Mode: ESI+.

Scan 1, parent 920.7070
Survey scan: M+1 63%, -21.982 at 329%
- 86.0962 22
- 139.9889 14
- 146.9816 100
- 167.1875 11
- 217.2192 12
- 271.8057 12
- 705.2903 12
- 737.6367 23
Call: Lipid PC 44:2 (C52H100NO8P, [M+Na]+); chains and positions are not fixed. Another ion of the same compound would help confirm this. RT 935 s.
Assigned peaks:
- 146.9816: C2H5NaO4P+
- 86.0962: C5H12N+

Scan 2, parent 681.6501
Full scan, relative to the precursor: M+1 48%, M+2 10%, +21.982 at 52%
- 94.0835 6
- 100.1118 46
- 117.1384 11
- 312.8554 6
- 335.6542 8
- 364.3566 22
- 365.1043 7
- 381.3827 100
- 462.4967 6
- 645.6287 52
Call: Likely formula C42H84N2O4 ([M+H]+, ion C42H85N2O4+). RT 939 s.
Structure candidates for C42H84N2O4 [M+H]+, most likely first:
- CCCCCCC(O)CCCCCCCCCCC(=O)NCCCCCCNC(=O)CCCCCCCCCCC(O)CCCCCC (0.30)
- not listed (0.70)
Assigned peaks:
- 645.6287: C42H81N2O2+ loss of 2 H2O
- 381.3827: C24H49N2O+
- 364.3566: C24H46NO+
- 117.1384: C6H17N2+
- 100.1118: C6H14N+

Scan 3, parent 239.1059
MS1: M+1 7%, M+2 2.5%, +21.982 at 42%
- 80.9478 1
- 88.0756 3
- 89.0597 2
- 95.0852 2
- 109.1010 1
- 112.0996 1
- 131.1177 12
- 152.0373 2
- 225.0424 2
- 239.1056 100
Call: 4-(2-Hydroxyethyl)-1-piperazineethanesulfonic acid, O=S(=O)(O)CCN1CCN(CCO)CC1; C8H18N2O4S, [M+H]+. No standard was run. RT 941 s.
Structure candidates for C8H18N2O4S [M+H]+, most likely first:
- 4-(2-Hydroxyethyl)-1-piperazineethanesulfonic acid, O=S(=O)(O)CCN1CCN(CCO)CC1 (0.95)
- not listed (0.05)
Assigned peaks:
- 239.1056: precursor
- 152.0373: C4H10NO3S+ loss of C4H9NO
- 131.1177: C6H15N2O+ loss of C2H4O3S
- 109.1010: C8H13+ loss of H6N2O4S
- 95.0852: C7H11+ loss of CH8N2O4S
- 89.0597: C4H9O2+ loss of C4H10N2O2S
- 88.0756: C4H10NO+ loss of C4H9NO3S

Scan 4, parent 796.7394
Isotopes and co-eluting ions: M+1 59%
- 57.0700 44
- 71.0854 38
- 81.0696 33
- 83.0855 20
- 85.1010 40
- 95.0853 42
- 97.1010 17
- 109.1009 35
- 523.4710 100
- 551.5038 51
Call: [M+NH4]+ of TG 46:0, C49H94O6 (rule-based lipid annotation). RT 942 s.
Assigned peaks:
- 551.5038: C35H67O4+
- 523.4710: C33H63O4+
- 109.1009: C8H13+
- 97.1010: C7H13+
- 95.0853: C7H11+
- 85.1010: C6H13+
- 83.0855: C6H11+
- 81.0696: C6H9+
- 71.0854: C5H11+
- 57.0700: C4H9+

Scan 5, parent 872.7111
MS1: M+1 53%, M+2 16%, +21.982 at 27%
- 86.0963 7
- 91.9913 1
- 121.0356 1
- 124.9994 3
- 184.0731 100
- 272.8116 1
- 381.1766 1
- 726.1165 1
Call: Fragments are those of a phosphatidylcholine. Mass fits PC 42:1, C50H98NO8P, as [M+H]+. RT 943 s.
Assigned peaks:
- 184.0731: C5H15NO4P+
- 86.0963: C5H12N+

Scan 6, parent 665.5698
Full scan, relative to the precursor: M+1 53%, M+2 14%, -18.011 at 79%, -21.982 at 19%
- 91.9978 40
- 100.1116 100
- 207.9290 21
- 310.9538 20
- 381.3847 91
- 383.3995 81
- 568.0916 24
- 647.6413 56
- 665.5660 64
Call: Unassigned. RT 944 s.

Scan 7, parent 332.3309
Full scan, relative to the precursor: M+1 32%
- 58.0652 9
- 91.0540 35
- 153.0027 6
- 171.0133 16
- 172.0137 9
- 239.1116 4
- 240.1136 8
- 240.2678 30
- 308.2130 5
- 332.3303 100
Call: [M]+ of C23H42N: Benzyl-dimethyl-tetradecylammonium, CCCCCCCCCCCCCC[N+](C)(C)Cc1ccccc1, or an isomer much like it. RT 945 s.
Structure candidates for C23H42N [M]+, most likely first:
- Benzyl-dimethyl-tetradecylammonium, CCCCCCCCCCCCCC[N+](C)(C)Cc1ccccc1 (0.48)
- not listed (0.52)
Assigned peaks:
- 332.3303: precursor
- 240.2678: C16H34N+ loss of C7H8
- 91.0540: C7H7+
- 58.0652: C3H8N+

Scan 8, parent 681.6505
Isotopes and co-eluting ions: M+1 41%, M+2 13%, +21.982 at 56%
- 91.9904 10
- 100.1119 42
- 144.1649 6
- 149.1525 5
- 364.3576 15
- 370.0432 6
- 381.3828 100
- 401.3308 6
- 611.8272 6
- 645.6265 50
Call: Likely formula C42H84N2O4 ([M+H]+, ion C42H85N2O4+). RT 946 s.
Structure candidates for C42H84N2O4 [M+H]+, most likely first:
- CCCCCCC(O)CCCCCCCCCCC(=O)NCCCCCCNC(=O)CCCCCCCCCCC(O)CCCCCC (0.30)
- not listed (0.70)
Assigned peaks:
- 645.6265: C42H81N2O2+ loss of 2 H2O
- 381.3828: C24H49N2O+
- 364.3576: C24H46NO+
- 100.1119: C6H14N+

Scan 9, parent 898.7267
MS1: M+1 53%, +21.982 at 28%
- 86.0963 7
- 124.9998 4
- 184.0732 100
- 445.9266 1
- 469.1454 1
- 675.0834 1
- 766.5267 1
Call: phosphatidylcholine; PC 44:2; C52H100NO8P; [M+H]+. RT 946 s.
Assigned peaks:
- 184.0732: C5H15NO4P+
- 124.9998: C2H6O4P+
- 86.0963: C5H12N+

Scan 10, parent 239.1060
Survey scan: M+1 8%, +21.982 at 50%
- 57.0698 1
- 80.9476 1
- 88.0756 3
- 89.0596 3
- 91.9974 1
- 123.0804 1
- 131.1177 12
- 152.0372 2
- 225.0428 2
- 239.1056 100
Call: 4-(2-Hydroxyethyl)-1-piperazineethanesulfonic acid, O=S(=O)(O)CCN1CCN(CCO)CC1; C8H18N2O4S, [M+H]+. No standard was run. Likely class: Diazinanes. RT 948 s.
Structure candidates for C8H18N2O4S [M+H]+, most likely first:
- 4-(2-Hydroxyethyl)-1-piperazineethanesulfonic acid, O=S(=O)(O)CCN1CCN(CCO)CC1 (0.97)
- not listed (0.03)
Assigned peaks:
- 239.1056: precursor
- 152.0372: C4H10NO3S+ loss of C4H9NO
- 131.1177: C6H15N2O+ loss of C2H4O3S
- 123.0804: C8H11O+ loss of H8N2O3S
- 91.9974: CH2NO4+ loss of C7H17NS
- 89.0596: C4H9O2+ loss of C4H10N2O2S
- 88.0756: C4H10NO+ loss of C4H9NO3S
- 57.0698: C4H9+ loss of C4H10N2O4S

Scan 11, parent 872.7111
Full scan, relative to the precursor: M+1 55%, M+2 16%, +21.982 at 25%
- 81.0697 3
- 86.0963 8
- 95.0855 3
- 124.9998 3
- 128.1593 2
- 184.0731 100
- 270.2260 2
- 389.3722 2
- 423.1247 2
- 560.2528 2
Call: [M+H]+ of PC 42:1, C50H98NO8P (rule-based lipid annotation). Only the total of carbons and double bonds is known. RT 950 s.
Assigned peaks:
- 184.0731: C5H15NO4P+
- 86.0963: C5H12N+

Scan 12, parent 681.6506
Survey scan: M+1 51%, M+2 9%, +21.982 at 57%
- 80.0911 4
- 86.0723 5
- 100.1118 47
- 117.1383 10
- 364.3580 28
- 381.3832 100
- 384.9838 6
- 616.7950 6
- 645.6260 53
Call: Likely formula C42H84N2O4 ([M+H]+, ion C42H85N2O4+). Likely class: Fatty Acyls. RT 953 s.
Structure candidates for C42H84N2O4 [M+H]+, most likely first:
- CCCCCCC(O)CCCCCCCCCCC(=O)NCCCCCCNC(=O)CCCCCCCCCCC(O)CCCCCC (0.30)
- not listed (0.70)
Assigned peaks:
- 645.6260: C42H81N2O2+ loss of 2 H2O
- 381.3832: C24H49N2O+
- 364.3580: C24H46NO+
- 117.1383: C6H17N2+
- 100.1118: C6H14N+

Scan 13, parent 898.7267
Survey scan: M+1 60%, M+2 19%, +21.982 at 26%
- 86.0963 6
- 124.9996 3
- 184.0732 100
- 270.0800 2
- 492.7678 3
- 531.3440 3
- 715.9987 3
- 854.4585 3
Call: Fragments are those of a phosphatidylcholine. Mass fits PC 44:2, C52H100NO8P, as [M+H]+. RT 953 s.
Assigned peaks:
- 184.0732: C5H15NO4P+
- 86.0963: C5H12N+

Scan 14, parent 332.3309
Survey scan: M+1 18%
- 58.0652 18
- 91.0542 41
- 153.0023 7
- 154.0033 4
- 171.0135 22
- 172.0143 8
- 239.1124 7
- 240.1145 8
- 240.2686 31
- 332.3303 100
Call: [M]+ of C23H42N: Benzyl-dimethyl-tetradecylammonium, CCCCCCCCCCCCCC[N+](C)(C)Cc1ccccc1, or an isomer much like it. RT 954 s.
Structure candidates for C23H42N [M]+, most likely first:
- Benzyl-dimethyl-tetradecylammonium, CCCCCCCCCCCCCC[N+](C)(C)Cc1ccccc1 (0.48)
- not listed (0.52)
Assigned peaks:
- 332.3303: precursor
- 240.2686: C16H34N+ loss of C7H8
- 91.0542: C7H7+
- 58.0652: C3H8N+

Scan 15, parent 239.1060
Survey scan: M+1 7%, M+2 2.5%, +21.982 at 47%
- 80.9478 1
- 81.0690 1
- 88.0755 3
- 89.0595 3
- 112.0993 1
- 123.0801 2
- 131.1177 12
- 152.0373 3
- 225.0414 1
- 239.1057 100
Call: 4-(2-Hydroxyethyl)-1-piperazineethanesulfonic acid, O=S(=O)(O)CCN1CCN(CCO)CC1; C8H18N2O4S, [M+H]+. No standard was run. RT 955 s.
Structure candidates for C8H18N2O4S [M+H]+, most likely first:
- 4-(2-Hydroxyethyl)-1-piperazineethanesulfonic acid, O=S(=O)(O)CCN1CCN(CCO)CC1 (0.97)
- not listed (0.03)
Assigned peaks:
- 239.1057: precursor
- 152.0373: C4H10NO3S+ loss of C4H9NO
- 131.1177: C6H15N2O+ loss of C2H4O3S
- 123.0801: C8H11O+ loss of H8N2O3S
- 89.0595: C4H9O2+ loss of C4H10N2O2S
- 88.0755: C4H10NO+ loss of C4H9NO3S
- 81.0690: C6H9+ loss of C2H10N2O4S

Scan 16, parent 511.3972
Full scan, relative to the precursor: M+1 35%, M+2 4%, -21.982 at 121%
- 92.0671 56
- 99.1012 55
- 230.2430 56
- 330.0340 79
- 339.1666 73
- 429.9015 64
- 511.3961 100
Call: Not annotated. RT 956 s.

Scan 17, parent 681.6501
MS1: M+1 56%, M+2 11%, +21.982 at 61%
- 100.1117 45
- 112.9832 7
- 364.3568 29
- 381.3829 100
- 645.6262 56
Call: Likely formula C42H84N2O4 ([M+H]+, ion C42H85N2O4+). RT 960 s.
Structure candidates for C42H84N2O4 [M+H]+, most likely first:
- CCCCCCC(O)CCCCCCCCCCC(=O)NCCCCCCNC(=O)CCCCCCCCCCC(O)CCCCCC (0.30)
- not listed (0.70)
Assigned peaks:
- 645.6262: C42H81N2O2+ loss of 2 H2O
- 381.3829: C24H49N2O+
- 364.3568: C24H46NO+
- 100.1117: C6H14N+

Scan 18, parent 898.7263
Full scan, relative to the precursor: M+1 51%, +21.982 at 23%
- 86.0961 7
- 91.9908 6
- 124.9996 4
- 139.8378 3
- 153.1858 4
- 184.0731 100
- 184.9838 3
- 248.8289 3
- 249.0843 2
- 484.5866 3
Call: phosphatidylcholine; PC 44:2; C52H100NO8P; [M+H]+. Sum composition; the individual chains are not resolved. RT 960 s.
Assigned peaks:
- 184.0731: C5H15NO4P+
- 86.0961: C5H12N+

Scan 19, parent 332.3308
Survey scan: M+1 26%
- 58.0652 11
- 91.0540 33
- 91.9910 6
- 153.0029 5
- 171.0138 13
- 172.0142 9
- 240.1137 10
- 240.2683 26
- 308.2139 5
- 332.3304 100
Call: [M]+ of C23H42N: Benzyl-dimethyl-tetradecylammonium, CCCCCCCCCCCCCC[N+](C)(C)Cc1ccccc1, or an isomer much like it. RT 961 s.
Structure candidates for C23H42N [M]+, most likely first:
- Benzyl-dimethyl-tetradecylammonium, CCCCCCCCCCCCCC[N+](C)(C)Cc1ccccc1 (0.48)
- not listed (0.52)
Assigned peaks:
- 332.3304: precursor
- 240.2683: C16H34N+ loss of C7H8
- 91.0540: C7H7+
- 58.0652: C3H8N+

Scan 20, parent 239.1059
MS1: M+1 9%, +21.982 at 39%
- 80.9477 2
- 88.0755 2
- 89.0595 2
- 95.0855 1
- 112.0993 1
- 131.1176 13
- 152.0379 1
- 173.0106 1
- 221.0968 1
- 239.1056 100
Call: 4-(2-Hydroxyethyl)-1-piperazineethanesulfonic acid, O=S(=O)(O)CCN1CCN(CCO)CC1; C8H18N2O4S, [M+H]+. No standard was run. Likely class: Diazinanes. RT 962 s.
Structure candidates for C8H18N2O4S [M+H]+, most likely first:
- 4-(2-Hydroxyethyl)-1-piperazineethanesulfonic acid, O=S(=O)(O)CCN1CCN(CCO)CC1 (0.96)
- not listed (0.04)
Assigned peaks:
- 239.1056: precursor
- 152.0379: C4H10NO3S+ loss of C4H9NO
- 131.1176: C6H15N2O+ loss of C2H4O3S
- 95.0855: C7H11+ loss of CH8N2O4S
- 89.0595: C4H9O2+ loss of C4H10N2O2S
- 88.0755: C4H10NO+ loss of C4H9NO3S

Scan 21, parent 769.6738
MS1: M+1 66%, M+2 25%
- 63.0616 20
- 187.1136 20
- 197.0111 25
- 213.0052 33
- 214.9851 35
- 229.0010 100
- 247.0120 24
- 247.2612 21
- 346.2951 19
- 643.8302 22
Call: No annotation. RT 963 s.

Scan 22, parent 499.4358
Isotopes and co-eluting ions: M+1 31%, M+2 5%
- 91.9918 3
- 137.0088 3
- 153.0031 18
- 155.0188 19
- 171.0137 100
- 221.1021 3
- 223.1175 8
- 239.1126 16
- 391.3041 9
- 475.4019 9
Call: Unknown. RT 964 s.

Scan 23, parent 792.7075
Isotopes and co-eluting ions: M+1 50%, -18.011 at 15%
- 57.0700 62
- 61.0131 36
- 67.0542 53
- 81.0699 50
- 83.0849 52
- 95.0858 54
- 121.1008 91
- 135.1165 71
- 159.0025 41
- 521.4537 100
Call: Likely formula C49H90O6 ([M+NH4]+, ion C49H94NO6+). RT 966 s.
Assigned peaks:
- 521.4537: C33H61O4+
- 135.1165: C10H15+
- 121.1008: C9H13+
- 95.0858: C7H11+
- 83.0849: C6H11+
- 81.0699: C6H9+
- 67.0542: C5H7+
- 57.0700: C4H9+

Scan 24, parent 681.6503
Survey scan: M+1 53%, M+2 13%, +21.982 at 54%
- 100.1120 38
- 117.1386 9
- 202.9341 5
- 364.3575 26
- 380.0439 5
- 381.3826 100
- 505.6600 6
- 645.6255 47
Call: Likely formula C42H84N2O4 ([M+H]+, ion C42H85N2O4+). RT 968 s.
Structure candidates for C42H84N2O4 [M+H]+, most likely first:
- CCCCCCC(O)CCCCCCCCCCC(=O)NCCCCCCNC(=O)CCCCCCCCCCC(O)CCCCCC (0.30)
- not listed (0.70)
Assigned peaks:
- 381.3826: C24H49N2O+
- 364.3575: C24H46NO+
- 117.1386: C6H17N2+
- 100.1120: C6H14N+

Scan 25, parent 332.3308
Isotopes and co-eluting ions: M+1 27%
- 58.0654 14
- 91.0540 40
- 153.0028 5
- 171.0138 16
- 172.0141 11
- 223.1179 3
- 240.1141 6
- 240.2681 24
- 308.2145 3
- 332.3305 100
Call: [M]+ of C23H42N: Benzyl-dimethyl-tetradecylammonium, CCCCCCCCCCCCCC[N+](C)(C)Cc1ccccc1, or an isomer much like it. Likely class: Benzene and substituted derivatives. RT 968 s.
Structure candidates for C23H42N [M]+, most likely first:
- Benzyl-dimethyl-tetradecylammonium, CCCCCCCCCCCCCC[N+](C)(C)Cc1ccccc1 (0.48)
- not listed (0.52)
Assigned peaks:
- 332.3305: precursor
- 240.2681: C16H34N+ loss of C7H8
- 91.0540: C7H7+
- 58.0654: C3H8N+

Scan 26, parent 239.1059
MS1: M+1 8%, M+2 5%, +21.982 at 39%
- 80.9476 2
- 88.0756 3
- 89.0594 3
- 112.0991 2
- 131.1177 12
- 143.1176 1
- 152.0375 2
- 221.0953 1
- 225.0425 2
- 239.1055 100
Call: 4-(2-Hydroxyethyl)-1-piperazineethanesulfonic acid, O=S(=O)(O)CCN1CCN(CCO)CC1; C8H18N2O4S, [M+H]+. No standard was run. Likely class: Diazinanes. RT 969 s.
Structure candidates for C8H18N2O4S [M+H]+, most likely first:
- 4-(2-Hydroxyethyl)-1-piperazineethanesulfonic acid, O=S(=O)(O)CCN1CCN(CCO)CC1 (0.97)
- not listed (0.03)
Assigned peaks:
- 239.1055: precursor
- 221.0953: C8H17N2O3S+ loss of H2O
- 152.0375: C4H10NO3S+ loss of C4H9NO
- 143.1176: C7H15N2O+ loss of CH4O3S
- 131.1177: C6H15N2O+ loss of C2H4O3S
- 89.0594: C4H9O2+ loss of C4H10N2O2S
- 88.0756: C4H10NO+ loss of C4H9NO3S

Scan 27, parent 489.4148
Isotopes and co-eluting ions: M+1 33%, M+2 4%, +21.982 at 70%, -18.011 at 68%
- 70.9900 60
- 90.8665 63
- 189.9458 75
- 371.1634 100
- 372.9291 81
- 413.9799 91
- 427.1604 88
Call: Unassigned. RT 969 s.

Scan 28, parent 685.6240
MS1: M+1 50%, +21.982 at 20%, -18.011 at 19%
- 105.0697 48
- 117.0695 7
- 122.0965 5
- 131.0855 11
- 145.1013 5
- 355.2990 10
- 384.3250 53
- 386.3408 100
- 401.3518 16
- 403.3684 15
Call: Best ion formula, uncertain: C44H81N2O3+. RT 972 s.
Structure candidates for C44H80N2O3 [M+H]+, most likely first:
- CCCCCCCCCCCCCCCCCC(=O)NCc1cccc(CNC(=O)CCCCCCCCCCC(O)CCCCCC)c1 (0.15)
- CCCCCCCCCCCCCCCCCC(=O)NCc1ccc(CNC(=O)CCCCCCCCCCC(O)CCCCCC)cc1 (in silico) (0.04)
- not listed (0.81)
Assigned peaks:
- 403.3684: C26H47N2O+
- 401.3518: C26H45N2O+
- 386.3408: C26H44NO+
- 384.3250: C26H42NO+
- 355.2990: C25H39O+
- 145.1013: C11H13+
- 131.0855: C10H11+
- 122.0965: C8H12N+
- 117.0695: C9H9+
- 105.0697: C8H9+

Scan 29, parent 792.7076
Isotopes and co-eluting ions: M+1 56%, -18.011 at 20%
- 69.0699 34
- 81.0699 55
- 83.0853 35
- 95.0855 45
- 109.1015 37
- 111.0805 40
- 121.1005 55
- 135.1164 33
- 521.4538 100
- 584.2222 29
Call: Likely formula C49H90O6 ([M+NH4]+, ion C49H94NO6+). RT 973 s.
Assigned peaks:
- 521.4538: C33H61O4+
- 135.1164: C10H15+
- 121.1005: C9H13+
- 111.0805: C7H11O+
- 109.1015: C8H13+
- 95.0855: C7H11+
- 83.0853: C6H11+
- 81.0699: C6H9+
- 69.0699: C5H9+

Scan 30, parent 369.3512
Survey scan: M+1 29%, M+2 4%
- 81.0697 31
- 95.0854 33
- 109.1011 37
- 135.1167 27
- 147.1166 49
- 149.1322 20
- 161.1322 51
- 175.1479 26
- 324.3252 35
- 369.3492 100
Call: The ion is C27H45+. Likely class: Steroids and steroid derivatives. RT 974 s.
Assigned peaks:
- 369.3492: precursor
- 175.1479: C13H19+ loss of C14H26
- 161.1322: C12H17+
- 149.1322: C11H17+
- 147.1166: C11H15+
- 135.1167: C10H15+
- 109.1011: C8H13+
- 95.0854: C7H11+
- 81.0697: C6H9+

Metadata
Sample origin: Homo sapiens
Acquired on: Thermo Q Exactive Orbitrap
Time: 24 hours
Treatment: 13C3 serine tracer
Strain: A549
Genotype: wild type
Material: lung cancer cells
Method: reversed phase C18, positive mode
Data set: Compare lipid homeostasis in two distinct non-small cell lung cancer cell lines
